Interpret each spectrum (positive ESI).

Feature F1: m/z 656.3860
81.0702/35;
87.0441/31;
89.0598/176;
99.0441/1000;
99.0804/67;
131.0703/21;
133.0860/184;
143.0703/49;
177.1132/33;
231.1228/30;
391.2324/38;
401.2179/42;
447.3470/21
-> C30H58NO14+; most likely C30H54O14 as [M+NH4]+. No structure assigned. Likely class: Carboxylic acids and derivatives. Retention time: 8.4 min.
Assigned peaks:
- m/z 89.0598 C4H9O2+
- m/z 99.0441 C5H7O2+
- m/z 99.0804 C6H11O+
- m/z 133.0860 C6H13O3+
- m/z 143.0703 C7H11O3+

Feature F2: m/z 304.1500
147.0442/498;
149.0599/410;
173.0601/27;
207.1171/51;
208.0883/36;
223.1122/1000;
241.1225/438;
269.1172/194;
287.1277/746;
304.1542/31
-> No annotation. Retention time: 8.3 min.

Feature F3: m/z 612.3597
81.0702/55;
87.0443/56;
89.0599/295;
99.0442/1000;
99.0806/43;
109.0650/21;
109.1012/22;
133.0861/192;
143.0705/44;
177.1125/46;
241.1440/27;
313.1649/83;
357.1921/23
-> C28H54NO13+; most likely C28H50O13 as [M+NH4]+. No structure assigned. Likely class: Carboxylic acids and derivatives. Retention time: 8.4 min.
Assigned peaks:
- m/z 81.0702 C6H9+
- m/z 87.0443 C4H7O2+
- m/z 89.0599 C4H9O2+
- m/z 99.0442 C5H7O2+
- m/z 99.0806 C6H11O+
- m/z 133.0861 C6H13O3+
- m/z 143.0705 C7H11O3+
- m/z 177.1125 C8H17O4+
- m/z 313.1649 C16H25O6+

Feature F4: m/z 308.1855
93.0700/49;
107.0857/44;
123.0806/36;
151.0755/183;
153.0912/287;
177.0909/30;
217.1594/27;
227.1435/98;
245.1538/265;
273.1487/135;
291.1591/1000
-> C17H26NO4+; most likely C17H22O4 as [M+NH4]+. No structure assigned. Retention time: 8.1 min.
Assigned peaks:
- m/z 93.0700 C7H9+
- m/z 107.0857 C8H11+
- m/z 151.0755 C9H11O2+
- m/z 153.0912 C9H13O2+
- m/z 227.1435 C16H19O+ (loss of CH7NO3)
- m/z 245.1538 C16H21O2+ (loss of CH5NO2)
- m/z 273.1487 C17H21O3+ (loss of H2O + NH3)
- m/z 291.1591 C17H23O4+ (loss of NH3)

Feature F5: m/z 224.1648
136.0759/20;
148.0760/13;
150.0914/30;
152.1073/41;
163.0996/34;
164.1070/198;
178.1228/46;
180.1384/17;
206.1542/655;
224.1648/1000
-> C13H22NO2+; most likely C13H21NO2 as [M+H]+. No structure assigned. Retention time: 8.0 min.
Assigned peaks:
- m/z 150.0914 C9H12NO+ (loss of C4H10O)
- m/z 152.1073 C9H14NO+ (loss of C4H8O)
- m/z 164.1070 C10H14NO+ (loss of C3H8O)
- m/z 178.1228 C11H16NO+ (loss of C2H6O)
- m/z 206.1542 C13H20NO+ (loss of H2O)
- m/z 224.1648 precursor

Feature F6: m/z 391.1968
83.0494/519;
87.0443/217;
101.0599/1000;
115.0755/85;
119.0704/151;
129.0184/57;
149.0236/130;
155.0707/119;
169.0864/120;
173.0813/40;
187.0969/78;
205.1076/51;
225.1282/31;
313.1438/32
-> C18H31O9+; most likely C18H30O9 as [M+H]+. No structure assigned. Likely class: Carboxylic acids and derivatives. Retention time: 8.3 min.
Assigned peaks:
- m/z 83.0494 C5H7O+
- m/z 87.0443 C4H7O2+
- m/z 101.0599 C5H9O2+
- m/z 115.0755 C6H11O2+
- m/z 119.0704 C5H11O3+
- m/z 129.0184 C5H5O4+
- m/z 149.0236 C8H5O3+
- m/z 155.0707 C8H11O3+
- m/z 169.0864 C9H13O3+
- m/z 187.0969 C9H15O4+
- m/z 205.1076 C9H17O5+

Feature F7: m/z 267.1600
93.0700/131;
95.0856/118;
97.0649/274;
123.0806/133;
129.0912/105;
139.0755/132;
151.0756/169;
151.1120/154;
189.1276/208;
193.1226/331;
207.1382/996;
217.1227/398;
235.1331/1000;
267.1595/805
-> Ion formula C15H23O4+; adduct and structure open. Retention time: 7.8 min.
Assigned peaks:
- m/z 93.0700 C7H9+
- m/z 95.0856 C7H11+
- m/z 97.0649 C6H9O+
- m/z 123.0806 C8H11O+
- m/z 129.0912 C7H13O2+
- m/z 139.0755 C8H11O2+
- m/z 151.0756 C9H11O2+
- m/z 151.1120 C10H15O+
- m/z 189.1276 C13H17O+ (loss of C2H6O3)
- m/z 193.1226 C12H17O2+ (loss of C3H6O2)
- m/z 207.1382 C13H19O2+ (loss of C2H4O2)
- m/z 217.1227 C14H17O2+ (loss of CH6O2)
- m/z 235.1331 C14H19O3+ (loss of CH4O)
- m/z 267.1595 precursor

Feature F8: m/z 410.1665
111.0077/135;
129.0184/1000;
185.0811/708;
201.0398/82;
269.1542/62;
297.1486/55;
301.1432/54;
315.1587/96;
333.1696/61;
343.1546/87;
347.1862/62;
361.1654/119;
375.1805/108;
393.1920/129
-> C16H28NO11+; most likely C16H24O11 as [M+NH4]+. No structure assigned. Retention time: 8.0 min.
Assigned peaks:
- m/z 111.0077 C5H3O3+
- m/z 129.0184 C5H5O4+
- m/z 185.0811 C9H13O4+
- m/z 201.0398 C8H9O6+

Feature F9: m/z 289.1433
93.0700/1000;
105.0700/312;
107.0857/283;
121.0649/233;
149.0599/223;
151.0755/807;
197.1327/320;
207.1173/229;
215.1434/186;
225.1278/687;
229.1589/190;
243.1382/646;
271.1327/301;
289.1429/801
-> Ion formula C17H21O4+; adduct and structure open. Retention time: 7.8 min.
Assigned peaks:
- m/z 93.0700 C7H9+
- m/z 105.0700 C8H9+
- m/z 107.0857 C8H11+
- m/z 121.0649 C8H9O+
- m/z 149.0599 C9H9O2+
- m/z 151.0755 C9H11O2+
- m/z 197.1327 C15H17+ (loss of C2H4O4)
- m/z 207.1173 C16H15+ (loss of CH6O4)
- m/z 215.1434 C15H19O+ (loss of C2H2O3)
- m/z 225.1278 C16H17O+ (loss of CH2O2 + H2O)
- m/z 243.1382 C16H19O2+ (loss of CH2O2)
- m/z 271.1327 C17H19O3+ (loss of H2O)
- m/z 289.1429 precursor

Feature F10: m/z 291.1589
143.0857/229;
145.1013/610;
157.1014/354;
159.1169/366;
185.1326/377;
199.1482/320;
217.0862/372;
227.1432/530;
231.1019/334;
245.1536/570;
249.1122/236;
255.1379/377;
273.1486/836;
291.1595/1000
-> Ion formula C17H23O4+; adduct and structure open. Retention time: 7.9 min.
Assigned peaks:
- m/z 143.0857 C11H11+
- m/z 145.1013 C11H13+
- m/z 157.1014 C12H13+
- m/z 159.1169 C12H15+
- m/z 185.1326 C14H17+
- m/z 199.1482 C15H19+ (loss of C2H4O4)
- m/z 217.0862 C13H13O3+ (loss of C4H10O)
- m/z 227.1432 C16H19O+ (loss of CH2O2 + H2O)
- m/z 231.1019 C14H15O3+ (loss of C3H8O)
- m/z 245.1536 C16H21O2+ (loss of CH2O2)
- m/z 249.1122 C14H17O4+ (loss of C3H6)
- m/z 255.1379 C17H19O2+ (loss of 2 H2O)
- m/z 273.1486 C17H21O3+ (loss of H2O)
- m/z 291.1595 precursor

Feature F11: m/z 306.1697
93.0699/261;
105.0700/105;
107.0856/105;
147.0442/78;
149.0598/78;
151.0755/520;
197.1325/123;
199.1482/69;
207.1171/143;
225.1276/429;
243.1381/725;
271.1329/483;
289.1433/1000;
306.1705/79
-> C17H24NO4+; most likely C17H20O4 as [M+NH4]+. No structure assigned. Retention time: 7.8 min.
Assigned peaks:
- m/z 93.0699 C7H9+
- m/z 105.0700 C8H9+
- m/z 107.0856 C8H11+
- m/z 147.0442 C9H7O2+
- m/z 149.0598 C9H9O2+
- m/z 151.0755 C9H11O2+
- m/z 197.1325 C15H17+
- m/z 199.1482 C15H19+
- m/z 207.1171 C16H15+ (loss of CH9NO4)
- m/z 225.1276 C16H17O+ (loss of CH7NO3)
- m/z 243.1381 C16H19O2+ (loss of CH5NO2)
- m/z 271.1329 C17H19O3+ (loss of H2O + NH3)
- m/z 289.1433 C17H21O4+ (loss of NH3)
- m/z 306.1705 precursor

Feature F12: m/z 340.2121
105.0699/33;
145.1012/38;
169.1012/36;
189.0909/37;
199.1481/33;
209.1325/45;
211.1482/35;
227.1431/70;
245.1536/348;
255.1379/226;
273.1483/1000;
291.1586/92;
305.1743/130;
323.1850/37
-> Ion formula C18H30NO5+; adduct and structure open. Retention time: 8.1 min.
Assigned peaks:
- m/z 209.1325 C16H17+
- m/z 227.1431 C16H19O+
- m/z 245.1536 C16H21O2+ (loss of C2H9NO3)
- m/z 255.1379 C17H19O2+ (loss of CH11NO3)
- m/z 273.1483 C17H21O3+ (loss of CH9NO2)
- m/z 291.1586 C17H23O4+ (loss of CH7NO)
- m/z 305.1743 C18H25O4+ (loss of H2O + NH3)

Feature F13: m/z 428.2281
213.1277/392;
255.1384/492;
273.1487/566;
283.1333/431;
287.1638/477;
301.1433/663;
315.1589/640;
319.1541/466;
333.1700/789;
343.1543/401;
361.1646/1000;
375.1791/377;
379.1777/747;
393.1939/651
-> C21H34NO8+; most likely C21H30O8 as [M+NH4]+. No structure assigned. Retention time: 7.8 min.
Assigned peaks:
- m/z 213.1277 C15H17O+
- m/z 283.1333 C18H19O3+
- m/z 287.1638 C18H23O3+
- m/z 301.1433 C18H21O4+
- m/z 315.1589 C19H23O4+
- m/z 319.1541 C18H23O5+
- m/z 333.1700 C19H25O5+ (loss of C2H9NO3)
- m/z 343.1543 C20H23O5+ (loss of CH11NO3)
- m/z 361.1646 C20H25O6+ (loss of CH9NO2)
- m/z 375.1791 C21H27O6+ (loss of 2 H2O + NH3)

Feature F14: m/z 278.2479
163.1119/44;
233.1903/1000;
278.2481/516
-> Ion formula C18H32NO+; adduct and structure open. Retention time: 8.4 min.
Assigned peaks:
- m/z 163.1119 C11H15O+
- m/z 233.1903 C16H25O+ (loss of C2H7N)
- m/z 278.2481 precursor

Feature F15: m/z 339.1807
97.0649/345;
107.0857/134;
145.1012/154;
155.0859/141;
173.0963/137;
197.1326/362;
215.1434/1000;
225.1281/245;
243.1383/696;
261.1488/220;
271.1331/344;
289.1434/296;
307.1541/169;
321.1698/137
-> Ion formula C18H27O6+; adduct and structure open. Retention time: 8.2 min.
Assigned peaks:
- m/z 97.0649 C6H9O+
- m/z 107.0857 C8H11+
- m/z 145.1012 C11H13+
- m/z 155.0859 C12H11+
- m/z 173.0963 C12H13O+
- m/z 197.1326 C15H17+
- m/z 215.1434 C15H19O+
- m/z 225.1281 C16H17O+
- m/z 243.1383 C16H19O2+ (loss of C2H8O4)
- m/z 261.1488 C16H21O3+ (loss of C2H6O3)
- m/z 271.1331 C17H19O3+ (loss of CH8O3)
- m/z 289.1434 C17H21O4+ (loss of CH6O2)
- m/z 307.1541 C17H23O5+ (loss of CH4O)
- m/z 321.1698 C18H25O5+ (loss of H2O)

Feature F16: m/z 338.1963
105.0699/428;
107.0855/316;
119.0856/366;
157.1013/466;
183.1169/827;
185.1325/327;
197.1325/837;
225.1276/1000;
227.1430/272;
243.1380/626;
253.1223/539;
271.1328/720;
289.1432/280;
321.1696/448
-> Ion formula C18H28NO5+; adduct and structure open. Retention time: 8.0 min.
Assigned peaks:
- m/z 105.0699 C8H9+
- m/z 107.0855 C8H11+
- m/z 119.0856 C9H11+
- m/z 157.1013 C12H13+
- m/z 183.1169 C14H15+
- m/z 185.1325 C14H17+
- m/z 197.1325 C15H17+
- m/z 225.1276 C16H17O+
- m/z 227.1430 C16H19O+
- m/z 243.1380 C16H19O2+ (loss of C2H9NO3)
- m/z 253.1223 C17H17O2+ (loss of CH11NO3)
- m/z 271.1328 C17H19O3+ (loss of CH9NO2)
- m/z 289.1432 C17H21O4+ (loss of CH7NO)
- m/z 321.1696 C18H25O5+ (loss of NH3)

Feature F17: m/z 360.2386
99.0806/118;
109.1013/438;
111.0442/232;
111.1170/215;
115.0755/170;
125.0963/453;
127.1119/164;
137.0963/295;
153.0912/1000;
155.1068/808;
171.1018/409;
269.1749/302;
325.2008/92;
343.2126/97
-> Ion formula C18H34NO6+; adduct and structure open. Retention time: 8.1 min.
Assigned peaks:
- m/z 99.0806 C6H11O+
- m/z 109.1013 C8H13+
- m/z 111.0442 C6H7O2+
- m/z 111.1170 C8H15+
- m/z 115.0755 C6H11O2+
- m/z 125.0963 C8H13O+
- m/z 127.1119 C8H15O+
- m/z 137.0963 C9H13O+
- m/z 153.0912 C9H13O2+
- m/z 155.1068 C9H15O2+
- m/z 171.1018 C9H15O3+
- m/z 269.1749 C15H25O4+ (loss of C3H9NO2)
- m/z 325.2008 C18H29O5+ (loss of H2O + NH3)
- m/z 343.2126 C18H31O6+ (loss of NH3)

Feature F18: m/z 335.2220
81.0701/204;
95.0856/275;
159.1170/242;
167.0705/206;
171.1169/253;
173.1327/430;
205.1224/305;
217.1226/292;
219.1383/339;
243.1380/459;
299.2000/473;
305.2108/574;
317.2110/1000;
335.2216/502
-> C20H31O4+; most likely C20H30O4 as [M+H]+. No structure assigned. Retention time: 8.1 min.
Assigned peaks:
- m/z 81.0701 C6H9+
- m/z 95.0856 C7H11+
- m/z 159.1170 C12H15+
- m/z 167.0705 C9H11O3+
- m/z 171.1169 C13H15+
- m/z 173.1327 C13H17+
- m/z 205.1224 C13H17O2+
- m/z 217.1226 C14H17O2+
- m/z 219.1383 C14H19O2+
- m/z 299.2000 C20H27O2+ (loss of 2 H2O)
- m/z 305.2108 C19H29O3+ (loss of CH2O)
- m/z 317.2110 C20H29O3+ (loss of H2O)
- m/z 335.2216 precursor

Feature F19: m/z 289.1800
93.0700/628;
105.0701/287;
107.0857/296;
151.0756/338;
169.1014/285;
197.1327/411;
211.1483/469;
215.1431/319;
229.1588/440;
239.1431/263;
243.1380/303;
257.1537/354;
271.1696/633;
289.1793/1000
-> Ion formula C18H25O3+; adduct and structure open. Retention time: 8.3 min.
Assigned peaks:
- m/z 93.0700 C7H9+
- m/z 105.0701 C8H9+
- m/z 107.0857 C8H11+
- m/z 151.0756 C9H11O2+
- m/z 169.1014 C13H13+
- m/z 197.1327 C15H17+ (loss of C3H8O3)
- m/z 211.1483 C16H19+ (loss of C2H6O3)
- m/z 215.1431 C15H19O+ (loss of C3H6O2)
- m/z 229.1588 C16H21O+ (loss of C2H4O2)
- m/z 239.1431 C17H19O+ (loss of CH6O2)
- m/z 243.1380 C16H19O2+ (loss of C2H6O)
- m/z 257.1537 C17H21O2+ (loss of CH4O)
- m/z 271.1696 C18H23O2+ (loss of H2O)
- m/z 289.1793 precursor

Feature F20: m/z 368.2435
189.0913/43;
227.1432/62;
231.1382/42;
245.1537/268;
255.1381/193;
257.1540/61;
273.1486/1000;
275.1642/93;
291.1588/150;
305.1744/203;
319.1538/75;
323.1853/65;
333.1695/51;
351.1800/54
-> C20H34NO5+; most likely C20H30O5 as [M+NH4]+. No structure assigned. Retention time: 8.1 min.
Assigned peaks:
- m/z 189.0913 C12H13O2+
- m/z 255.1381 C17H19O2+
- m/z 257.1540 C17H21O2+
- m/z 273.1486 C17H21O3+ (loss of C3H13NO2)
- m/z 275.1642 C17H23O3+ (loss of C3H11NO2)
- m/z 291.1588 C17H23O4+ (loss of C3H11NO)
- m/z 305.1744 C18H25O4+ (loss of C2H9NO)
- m/z 323.1853 C18H27O5+ (loss of C2H7N)

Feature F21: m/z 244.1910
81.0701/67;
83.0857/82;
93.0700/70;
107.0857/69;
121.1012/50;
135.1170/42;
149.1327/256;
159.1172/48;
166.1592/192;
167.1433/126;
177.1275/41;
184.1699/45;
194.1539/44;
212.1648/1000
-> C13H26NO3+; most likely C13H25NO3 as [M+H]+. No structure assigned. Retention time: 8.3 min.
Assigned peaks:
- m/z 81.0701 C6H9+
- m/z 83.0857 C6H11+
- m/z 93.0700 C7H9+
- m/z 107.0857 C8H11+
- m/z 121.1012 C9H13+
- m/z 135.1170 C10H15+
- m/z 149.1327 C11H17+ (loss of C2H9NO3)
- m/z 159.1172 C12H15+ (loss of CH11NO3)
- m/z 166.1592 C11H20N+ (loss of C2H6O3)
- m/z 167.1433 C11H19O+ (loss of C2H7NO2)
- m/z 177.1275 C12H17O+ (loss of CH9NO2)
- m/z 184.1699 C11H22NO+ (loss of C2H4O2)
- m/z 194.1539 C12H20NO+ (loss of CH6O2)
- m/z 212.1648 C12H22NO2+ (loss of CH4O)

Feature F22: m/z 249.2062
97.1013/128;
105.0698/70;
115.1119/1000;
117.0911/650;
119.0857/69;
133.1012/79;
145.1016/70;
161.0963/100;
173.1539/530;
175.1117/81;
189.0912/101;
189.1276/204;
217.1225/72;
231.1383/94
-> C13H29O4+; most likely C13H28O4 as [M+H]+. No structure assigned. Retention time: 8.1 min.
Assigned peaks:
- m/z 97.1013 C7H13+
- m/z 105.0698 C8H9+
- m/z 115.1119 C7H15O+
- m/z 117.0911 C6H13O2+
- m/z 119.0857 C9H11+
- m/z 133.1012 C10H13+
- m/z 173.1539 C10H21O2+ (loss of C3H8O2)

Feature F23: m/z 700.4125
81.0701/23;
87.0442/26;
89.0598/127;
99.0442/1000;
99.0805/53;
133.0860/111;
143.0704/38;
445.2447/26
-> C32H62NO15+; most likely C32H58O15 as [M+NH4]+. No structure assigned. Retention time: 8.4 min.
Assigned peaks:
- m/z 89.0598 C4H9O2+
- m/z 99.0442 C5H7O2+
- m/z 99.0805 C6H11O+
- m/z 133.0860 C6H13O3+

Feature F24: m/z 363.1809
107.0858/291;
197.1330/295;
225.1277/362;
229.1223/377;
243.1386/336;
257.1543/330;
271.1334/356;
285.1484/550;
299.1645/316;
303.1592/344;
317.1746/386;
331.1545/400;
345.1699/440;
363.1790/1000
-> Ion formula C20H27O6+; adduct and structure open. Retention time: 8.2 min.
Assigned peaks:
- m/z 107.0858 C8H11+
- m/z 197.1330 C15H17+
- m/z 225.1277 C16H17O+
- m/z 229.1223 C15H17O2+
- m/z 243.1386 C16H19O2+
- m/z 257.1543 C17H21O2+
- m/z 271.1334 C17H19O3+ (loss of C3H8O3)
- m/z 285.1484 C18H21O3+ (loss of C2H6O3)
- m/z 299.1645 C19H23O3+ (loss of CH2O2 + H2O)
- m/z 303.1592 C18H23O4+ (loss of C2H4O2)
- m/z 317.1746 C19H25O4+ (loss of CH2O2)
- m/z 331.1545 C19H23O5+ (loss of CH4O)
- m/z 345.1699 C20H25O5+ (loss of H2O)
- m/z 363.1790 precursor

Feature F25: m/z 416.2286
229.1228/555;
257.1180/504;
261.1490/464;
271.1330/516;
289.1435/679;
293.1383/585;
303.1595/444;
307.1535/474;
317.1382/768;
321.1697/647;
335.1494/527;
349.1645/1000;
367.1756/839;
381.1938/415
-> C20H34NO8+; most likely C20H30O8 as [M+NH4]+. No structure assigned. Retention time: 8.2 min.
Assigned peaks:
- m/z 271.1330 C17H19O3+
- m/z 289.1435 C17H21O4+
- m/z 303.1595 C18H23O4+
- m/z 307.1535 C17H23O5+
- m/z 317.1382 C18H21O5+ (loss of C2H13NO3)
- m/z 321.1697 C18H25O5+ (loss of C2H9NO3)
- m/z 335.1494 C18H23O6+ (loss of C2H11NO2)
- m/z 349.1645 C19H25O6+ (loss of CH9NO2)
- m/z 367.1756 C19H27O7+ (loss of CH7NO)

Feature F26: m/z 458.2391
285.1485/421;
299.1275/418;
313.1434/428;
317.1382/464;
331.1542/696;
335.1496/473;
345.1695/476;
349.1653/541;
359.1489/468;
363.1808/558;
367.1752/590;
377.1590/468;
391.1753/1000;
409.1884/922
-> Ion formula C22H36NO9+; adduct and structure open. Another ion of the same compound would help confirm this. Retention time: 8.2 min.
Assigned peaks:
- m/z 313.1434 C19H21O4+
- m/z 331.1542 C19H23O5+
- m/z 345.1695 C20H25O5+
- m/z 349.1653 C19H25O6+
- m/z 359.1489 C20H23O6+ (loss of C2H13NO3)
- m/z 363.1808 C20H27O6+ (loss of C2H9NO3)
- m/z 367.1752 C19H27O7+ (loss of C3H9NO2)
- m/z 377.1590 C20H25O7+ (loss of C2H11NO2)
- m/z 391.1753 C21H27O7+ (loss of CH9NO2)

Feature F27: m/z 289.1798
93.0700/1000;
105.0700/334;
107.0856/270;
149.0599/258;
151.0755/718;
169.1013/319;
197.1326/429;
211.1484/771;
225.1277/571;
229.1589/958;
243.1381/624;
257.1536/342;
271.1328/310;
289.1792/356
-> Ion formula C18H25O3+; adduct and structure open. Retention time: 7.8 min.
Assigned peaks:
- m/z 93.0700 C7H9+
- m/z 105.0700 C8H9+
- m/z 107.0856 C8H11+
- m/z 149.0599 C9H9O2+
- m/z 151.0755 C9H11O2+
- m/z 169.1013 C13H13+
- m/z 197.1326 C15H17+ (loss of C3H8O3)
- m/z 211.1484 C16H19+ (loss of C2H6O3)
- m/z 225.1277 C16H17O+ (loss of C2H8O2)
- m/z 229.1589 C16H21O+ (loss of C2H4O2)
- m/z 243.1381 C16H19O2+ (loss of C2H6O)
- m/z 257.1536 C17H21O2+ (loss of CH4O)
- m/z 289.1792 precursor

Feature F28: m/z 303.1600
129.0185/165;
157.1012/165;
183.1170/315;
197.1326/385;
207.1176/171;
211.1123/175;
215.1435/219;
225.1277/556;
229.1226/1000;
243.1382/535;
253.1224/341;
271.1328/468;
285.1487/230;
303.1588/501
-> Ion formula C18H23O4+; adduct and structure open. Retention time: 8.0 min.
Assigned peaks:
- m/z 129.0185 C5H5O4+
- m/z 157.1012 C12H13+
- m/z 183.1170 C14H15+
- m/z 197.1326 C15H17+
- m/z 207.1176 C16H15+ (loss of C2H8O4)
- m/z 211.1123 C15H15O+ (loss of C3H8O3)
- m/z 215.1435 C15H19O+ (loss of C3H4O3)
- m/z 225.1277 C16H17O+ (loss of C2H6O3)
- m/z 229.1226 C15H17O2+ (loss of C3H6O2)
- m/z 243.1382 C16H19O2+ (loss of C2H4O2)
- m/z 253.1224 C17H17O2+ (loss of CH6O2)
- m/z 271.1328 C17H19O3+ (loss of CH4O)
- m/z 285.1487 C18H21O3+ (loss of H2O)
- m/z 303.1588 precursor

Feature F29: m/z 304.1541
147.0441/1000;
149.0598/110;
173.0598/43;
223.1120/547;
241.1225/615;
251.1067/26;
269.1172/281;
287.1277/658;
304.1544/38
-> C17H22NO4+; most likely C17H18O4 as [M+NH4]+. No structure assigned. Retention time: 8.4 min.
Assigned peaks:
- m/z 147.0441 C9H7O2+
- m/z 149.0598 C9H9O2+
- m/z 173.0598 C11H9O2+
- m/z 223.1120 C16H15O+ (loss of CH7NO3)
- m/z 241.1225 C16H17O2+ (loss of CH5NO2)
- m/z 269.1172 C17H17O3+ (loss of H2O + NH3)
- m/z 287.1277 C17H19O4+ (loss of NH3)
- m/z 304.1544 precursor

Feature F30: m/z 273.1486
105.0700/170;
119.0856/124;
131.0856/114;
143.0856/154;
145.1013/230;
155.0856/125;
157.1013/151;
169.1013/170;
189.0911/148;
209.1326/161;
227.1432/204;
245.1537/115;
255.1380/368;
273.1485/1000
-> Ion formula C17H21O3+; adduct and structure open. Retention time: 8.1 min.
Assigned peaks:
- m/z 105.0700 C8H9+
- m/z 119.0856 C9H11+
- m/z 131.0856 C10H11+
- m/z 143.0856 C11H11+
- m/z 145.1013 C11H13+
- m/z 155.0856 C12H11+
- m/z 157.1013 C12H13+
- m/z 169.1013 C13H13+
- m/z 189.0911 C12H13O2+ (loss of C5H8O)
- m/z 209.1326 C16H17+ (loss of CH2O2 + H2O)
- m/z 227.1432 C16H19O+ (loss of CH2O2)
- m/z 245.1537 C16H21O2+ (loss of CO)
- m/z 255.1380 C17H19O2+ (loss of H2O)
- m/z 273.1485 precursor

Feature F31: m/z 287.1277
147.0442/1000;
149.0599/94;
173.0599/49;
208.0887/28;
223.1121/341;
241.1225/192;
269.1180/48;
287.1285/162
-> Ion formula C17H19O4+; adduct and structure open. Retention time: 8.4 min.
Assigned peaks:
- m/z 147.0442 C9H7O2+
- m/z 149.0599 C9H9O2+
- m/z 173.0599 C11H9O2+
- m/z 223.1121 C16H15O+ (loss of CH2O2 + H2O)
- m/z 241.1225 C16H17O2+ (loss of CH2O2)
- m/z 269.1180 C17H17O3+ (loss of H2O)
- m/z 287.1285 precursor

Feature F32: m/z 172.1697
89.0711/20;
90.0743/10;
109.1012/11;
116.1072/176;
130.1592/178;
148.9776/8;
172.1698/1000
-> C10H22NO+; most likely C10H21NO as [M+H]+. No structure assigned. Likely class: Carboxylic acids and derivatives. Retention time: 8.4 min.
Possible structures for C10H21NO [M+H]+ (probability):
- N,N-Dibutylacetamide, CCCCN(CCCC)C(C)=O 0.17
- something else 0.83
Assigned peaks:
- m/z 109.1012 C8H13+ (loss of C2H9NO)
- m/z 116.1072 C6H14NO+ (loss of C4H8)
- m/z 130.1592 C8H20N+ (loss of C2H2O)
- m/z 172.1698 precursor

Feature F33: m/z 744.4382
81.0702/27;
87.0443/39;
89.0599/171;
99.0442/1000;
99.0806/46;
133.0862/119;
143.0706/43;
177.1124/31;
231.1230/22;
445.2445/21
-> C34H66NO16+; most likely C34H62O16 as [M+NH4]+. No structure assigned. Retention time: 8.4 min.
Assigned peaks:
- m/z 89.0599 C4H9O2+
- m/z 99.0442 C5H7O2+
- m/z 99.0806 C6H11O+
- m/z 133.0862 C6H13O3+
- m/z 143.0706 C7H11O3+

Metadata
Source given for the study: environmental samples
MS platform: Q Exactive
Sample: extract: solid-phase extraction (PPL); material: reef seawater dissolved organic matter (PPL extract); setting: coral reef, Moorea
Study: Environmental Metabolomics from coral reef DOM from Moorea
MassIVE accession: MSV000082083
